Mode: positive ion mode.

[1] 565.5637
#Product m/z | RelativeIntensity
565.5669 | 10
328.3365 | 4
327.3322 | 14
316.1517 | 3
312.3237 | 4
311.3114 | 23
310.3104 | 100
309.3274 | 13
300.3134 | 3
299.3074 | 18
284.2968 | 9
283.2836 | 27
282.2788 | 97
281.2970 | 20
C36H73N2O2+; most likely C36H72N2O2 as [M+H]+. No structure assigned. (p = 0.97). It comes off at 11.9 min.
Structure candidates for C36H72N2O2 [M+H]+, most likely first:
  N-[2-(hexadecanoylamino)ethyl]octadecanamide, CCCCCCCCCCCCCCCCCC(=O)NCCNC(=O)CCCCCCCCCCCCCCC (56%)
  other (44%)
Peak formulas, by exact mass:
  565.5669 = precursor
  310.3104 = C20H40NO+
  309.3274 = C20H41N2+
  299.3074 = C18H39N2O+
  284.2968 = C18H38NO+
  282.2788 = C18H36NO+
  281.2970 = C18H37N2+

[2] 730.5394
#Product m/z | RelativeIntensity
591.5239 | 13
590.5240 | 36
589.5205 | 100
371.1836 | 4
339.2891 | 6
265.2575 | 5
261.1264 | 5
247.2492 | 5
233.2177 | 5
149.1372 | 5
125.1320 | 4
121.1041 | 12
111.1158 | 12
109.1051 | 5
PE 35:2, C40H76NO8P, [M+H]+; phosphatidylethanolamine by its class-specific fragments. It comes off at 18.8 min.
Peak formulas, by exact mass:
  589.5205 = C38H69O4+
  339.2891 = C21H39O3+
  125.1320 = C9H17+
  111.1158 = C8H15+

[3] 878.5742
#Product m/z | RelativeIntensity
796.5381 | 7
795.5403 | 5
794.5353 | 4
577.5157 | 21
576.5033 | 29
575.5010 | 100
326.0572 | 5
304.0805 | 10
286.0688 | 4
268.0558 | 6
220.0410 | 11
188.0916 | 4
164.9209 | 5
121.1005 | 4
C45H85NO13P+; most likely C45H84NO13P as [M+H]+. No structure assigned. Class: Glycerophospholipids. (p = 0.94). It comes off at 19.4 min.
Structure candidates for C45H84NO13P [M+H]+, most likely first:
  CCCCCC=CCC=CCCCCCCCC(=O)OC(COC(=O)CCCCCCCCCCCCCCC)COP(=O)(O)OCCNCC1(O)OCC(O)C(O)C1O (30%)
  other (70%)
Peak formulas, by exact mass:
  796.5381 = C40H79NO12P+ (loss of C5H6O)
  795.5403 = C41H80O12P+ (loss of C4H5NO)
  268.0558 = C8H15NO7P+
  188.0916 = C8H14NO4+
  121.1005 = C9H13+

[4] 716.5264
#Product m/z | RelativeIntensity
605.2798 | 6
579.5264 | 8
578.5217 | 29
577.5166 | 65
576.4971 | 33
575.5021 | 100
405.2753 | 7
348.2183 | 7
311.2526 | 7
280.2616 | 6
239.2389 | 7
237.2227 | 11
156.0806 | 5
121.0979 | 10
phosphatidylethanolamine; PE 34:2; C39H74NO8P; [M+H]+. Only the total of carbons and double bonds is known. It comes off at 10.9 min.
Peak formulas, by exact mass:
  575.5021 = C37H67O4+
  405.2753 = C21H42O5P+
  348.2183 = C20H30NO4+
  280.2616 = C18H34NO+
  239.2389 = C16H31O+
  237.2227 = C16H29O+
  156.0806 = C11H10N+

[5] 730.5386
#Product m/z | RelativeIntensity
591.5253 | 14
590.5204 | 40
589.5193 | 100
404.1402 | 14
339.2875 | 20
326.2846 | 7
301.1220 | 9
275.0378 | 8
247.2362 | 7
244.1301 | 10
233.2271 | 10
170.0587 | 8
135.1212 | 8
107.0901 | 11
Ion formula C40H77NO8P+; adduct and structure open. Class: Glycerophospholipids. (p = 0.90). It comes off at 10.5 min.
Peak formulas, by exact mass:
  589.5193 = C38H69O4+
  339.2875 = C21H39O3+
  326.2846 = C23H36N+
  244.1301 = C8H23NO5P+
  233.2271 = C17H29+

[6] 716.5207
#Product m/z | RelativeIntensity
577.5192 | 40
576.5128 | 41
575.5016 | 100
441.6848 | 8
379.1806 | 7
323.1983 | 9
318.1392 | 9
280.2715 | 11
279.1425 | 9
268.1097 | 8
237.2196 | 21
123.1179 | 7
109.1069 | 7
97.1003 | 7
Lipid: PE 34:2 (C39H74NO8P, [M+H]+). It comes off at 18.8 min.
Peak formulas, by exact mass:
  577.5192 = C37H69O4+
  576.5128 = C33H71NO4P+
  575.5016 = C37H67O4+
  237.2196 = C16H29O+
  123.1179 = C9H15+
  97.1003 = C7H13+

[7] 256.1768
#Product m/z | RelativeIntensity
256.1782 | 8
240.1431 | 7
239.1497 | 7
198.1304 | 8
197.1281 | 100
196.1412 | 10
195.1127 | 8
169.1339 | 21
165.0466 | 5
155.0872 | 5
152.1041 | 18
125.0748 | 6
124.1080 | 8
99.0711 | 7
C11H22N5O2+; most likely C11H21N5O2 as [M+H]+. No structure assigned. Class: Carboxylic acids and derivatives. (p = 0.90). It comes off at 8.2 min.
Structure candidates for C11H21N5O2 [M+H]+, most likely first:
  CC(C)C1NC(=O)C(CCCNC(=N)N)NC1=O (in silico) (17%)
  other (83%)
Peak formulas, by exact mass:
  256.1782 = precursor
  240.1431 = C10H18N5O2+ (loss of CH4)
  239.1497 = C11H19N4O2+ (loss of NH3)
  197.1281 = C10H17N2O2+ (loss of CH5N3)
  195.1127 = C10H15N2O2+ (loss of CH7N3)
  169.1339 = C9H17N2O+ (loss of C2H5N3O)

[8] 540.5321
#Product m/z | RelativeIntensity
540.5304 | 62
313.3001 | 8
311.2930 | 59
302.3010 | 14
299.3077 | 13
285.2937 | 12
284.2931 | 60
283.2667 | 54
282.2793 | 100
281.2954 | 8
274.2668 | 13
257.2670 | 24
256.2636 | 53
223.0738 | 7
Ion formula C34H70NO3+; adduct and structure open. (p = 0.99). It comes off at 11.6 min.
Peak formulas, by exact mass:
  540.5304 = precursor
  311.2930 = C20H39O2+
  284.2931 = C18H38NO+
  282.2793 = C18H36NO+
  256.2636 = C16H34NO+

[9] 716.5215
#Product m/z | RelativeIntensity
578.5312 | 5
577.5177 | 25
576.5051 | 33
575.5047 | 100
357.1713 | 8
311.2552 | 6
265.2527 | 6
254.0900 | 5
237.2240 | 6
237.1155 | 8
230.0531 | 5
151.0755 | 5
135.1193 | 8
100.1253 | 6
PE 34:2, C39H74NO8P, [M+H]+; phosphatidylethanolamine by its class-specific fragments. It comes off at 18.8 min.
Peak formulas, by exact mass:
  575.5047 = C37H67O4+
  311.2552 = C19H35O3+
  265.2527 = C18H33O+
  237.2240 = C16H29O+
  151.0755 = C9H11O2+

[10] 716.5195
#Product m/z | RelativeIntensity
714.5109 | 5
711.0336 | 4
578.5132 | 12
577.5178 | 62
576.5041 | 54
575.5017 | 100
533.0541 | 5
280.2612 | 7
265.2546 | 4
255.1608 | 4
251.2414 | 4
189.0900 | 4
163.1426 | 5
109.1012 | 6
Level 3: PE 34:2 | C39H74NO8P | [M+H]+. It comes off at 14.4 min.
Peak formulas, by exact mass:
  578.5132 = C36H68NO4+
  577.5178 = C37H69O4+
  575.5017 = C37H67O4+
  280.2612 = C18H34NO+
  265.2546 = C18H33O+
  255.1608 = C14H23O4+
  189.0900 = C12H13O2+
  109.1012 = C8H13+

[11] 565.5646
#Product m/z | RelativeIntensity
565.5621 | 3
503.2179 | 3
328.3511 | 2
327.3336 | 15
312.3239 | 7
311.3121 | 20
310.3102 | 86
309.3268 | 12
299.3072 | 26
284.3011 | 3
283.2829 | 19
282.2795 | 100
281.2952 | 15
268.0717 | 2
C36H73N2O2+; most likely C36H72N2O2 as [M+H]+. No structure assigned. (p = 0.98). It comes off at 12.0 min.
Structure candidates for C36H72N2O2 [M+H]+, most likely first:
  N-[2-(hexadecanoylamino)ethyl]octadecanamide, CCCCCCCCCCCCCCCCCC(=O)NCCNC(=O)CCCCCCCCCCCCCCC (56%)
  other (44%)
Peak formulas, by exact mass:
  565.5621 = precursor
  327.3336 = C20H43N2O+
  312.3239 = C20H42NO+
  310.3102 = C20H40NO+
  309.3268 = C20H41N2+
  299.3072 = C18H39N2O+
  282.2795 = C18H36NO+
  281.2952 = C18H37N2+

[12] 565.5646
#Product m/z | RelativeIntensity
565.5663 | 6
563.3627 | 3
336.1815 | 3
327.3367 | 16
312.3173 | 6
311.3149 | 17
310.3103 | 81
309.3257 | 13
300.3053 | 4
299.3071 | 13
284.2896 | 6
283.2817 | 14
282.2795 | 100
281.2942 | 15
C36H73N2O2+; most likely C36H72N2O2 as [M+H]+. No structure assigned. (p = 0.97). It comes off at 12.0 min.
Structure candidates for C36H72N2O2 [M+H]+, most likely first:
  N-[2-(hexadecanoylamino)ethyl]octadecanamide, CCCCCCCCCCCCCCCCCC(=O)NCCNC(=O)CCCCCCCCCCCCCCC (56%)
  other (44%)
Peak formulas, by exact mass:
  565.5663 = precursor
  327.3367 = C20H43N2O+
  310.3103 = C20H40NO+
  309.3257 = C20H41N2+
  299.3071 = C18H39N2O+
  282.2795 = C18H36NO+
  281.2942 = C18H37N2+

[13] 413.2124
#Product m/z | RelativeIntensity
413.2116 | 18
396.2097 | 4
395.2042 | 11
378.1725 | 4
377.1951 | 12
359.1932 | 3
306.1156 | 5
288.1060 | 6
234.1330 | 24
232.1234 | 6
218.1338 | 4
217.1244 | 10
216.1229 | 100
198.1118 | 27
C16H33N2O10+; most likely C16H32N2O10 as [M+H]+. No structure assigned. Class: Organooxygen compounds. (p = 0.92). It comes off at 1.1 min.
Structure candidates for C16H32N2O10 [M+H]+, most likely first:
  O=C(CNCCCCNCC(=O)C(O)C(O)C(O)CO)C(O)C(O)C(O)CO (in silico) (6%)
  OC1COC(O)(CNCCCCNCC2(O)OCC(O)C(O)C2O)C(O)C1O (in silico) (5%)
  other (89%)
Peak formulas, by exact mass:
  413.2116 = precursor
  395.2042 = C16H31N2O9+ (loss of H2O)
  377.1951 = C16H29N2O8+ (loss of 2 H2O)
  234.1330 = C10H20NO5+
  216.1229 = C10H18NO4+
  198.1118 = C10H16NO3+

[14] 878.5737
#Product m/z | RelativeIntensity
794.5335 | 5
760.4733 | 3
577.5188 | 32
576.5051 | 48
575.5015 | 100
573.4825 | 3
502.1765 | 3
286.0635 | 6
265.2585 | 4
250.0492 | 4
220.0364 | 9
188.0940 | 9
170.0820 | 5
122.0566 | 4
Ion formula C45H85NO13P+; adduct and structure open. Class: Glycerophospholipids. (p = 1.00). It comes off at 19.5 min.
Peak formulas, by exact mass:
  577.5188 = C37H69O4+
  220.0364 = C7H11NO5P+
  188.0940 = C8H14NO4+
  170.0820 = C8H12NO3+

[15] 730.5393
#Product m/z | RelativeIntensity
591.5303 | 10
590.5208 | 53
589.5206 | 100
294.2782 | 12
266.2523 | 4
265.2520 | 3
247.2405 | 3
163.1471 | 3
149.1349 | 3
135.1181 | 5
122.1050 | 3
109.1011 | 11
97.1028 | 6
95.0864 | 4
Level 3: PE 35:2 | C40H76NO8P | [M+H]+. It comes off at 18.9 min.
Peak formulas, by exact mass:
  589.5206 = C38H69O4+
  294.2782 = C19H36NO+
  135.1181 = C10H15+
  109.1011 = C8H13+
  97.1028 = C7H13+
  95.0864 = C7H11+

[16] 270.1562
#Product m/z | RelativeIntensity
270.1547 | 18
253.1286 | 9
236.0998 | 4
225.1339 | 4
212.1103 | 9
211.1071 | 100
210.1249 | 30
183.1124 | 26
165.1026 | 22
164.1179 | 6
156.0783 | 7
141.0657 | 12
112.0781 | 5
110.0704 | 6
C11H20N5O3+; most likely C11H19N5O3 as [M+H]+. No structure assigned. (p = 0.70). It comes off at 2.0 min.
Peak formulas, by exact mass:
  270.1547 = precursor
  253.1286 = C11H17N4O3+ (loss of NH3)
  211.1071 = C10H15N2O3+ (loss of CH5N3)
  210.1249 = C10H16N3O2+ (loss of CH4N2O)
  183.1124 = C9H15N2O2+ (loss of C2H5N3O)
  165.1026 = C9H13N2O+
  164.1179 = C9H14N3+
  141.0657 = C6H9N2O2+
  110.0704 = C5H8N3+

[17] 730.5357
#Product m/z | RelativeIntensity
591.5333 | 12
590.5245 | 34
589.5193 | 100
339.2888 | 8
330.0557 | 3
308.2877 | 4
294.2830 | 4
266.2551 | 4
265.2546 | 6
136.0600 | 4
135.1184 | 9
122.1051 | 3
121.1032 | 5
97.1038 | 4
PE 35:2, C40H76NO8P, [M+H]+; phosphatidylethanolamine by its class-specific fragments. It comes off at 10.8 min.
Peak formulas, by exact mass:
  589.5193 = C38H69O4+
  339.2888 = C21H39O3+
  265.2546 = C18H33O+
  135.1184 = C10H15+

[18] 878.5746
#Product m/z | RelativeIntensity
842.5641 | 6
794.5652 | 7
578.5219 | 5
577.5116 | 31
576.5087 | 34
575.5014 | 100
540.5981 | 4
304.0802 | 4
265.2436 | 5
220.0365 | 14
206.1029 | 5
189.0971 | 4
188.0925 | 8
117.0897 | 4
C45H85NO13P+; most likely C45H84NO13P as [M+H]+. No structure assigned. Class: Glycerophospholipids. (p = 0.94). It comes off at 19.6 min.
Structure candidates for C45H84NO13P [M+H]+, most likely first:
  CCCCCC=CCC=CCCCCCCCC(=O)OC(COC(=O)CCCCCCCCCCCCCCC)COP(=O)(O)OCCNCC1(O)OCC(O)C(O)C1O (30%)
  other (70%)
Peak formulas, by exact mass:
  578.5219 = C33H73NO4P+
  576.5087 = C33H71NO4P+
  220.0365 = C7H11NO5P+
  206.1029 = C8H16NO5+
  188.0925 = C8H14NO4+
  117.0897 = C6H13O2+

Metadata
Study organism: Colostethus panamansis
Instrument: maXis
Medium: R2A broth
Extract: ethyl acetate
Setting: dorsal skin
Study: 3D molecular cartography of the Panamanian rocket frog Colostethus panamansis (Dendrobatidae)
MassIVE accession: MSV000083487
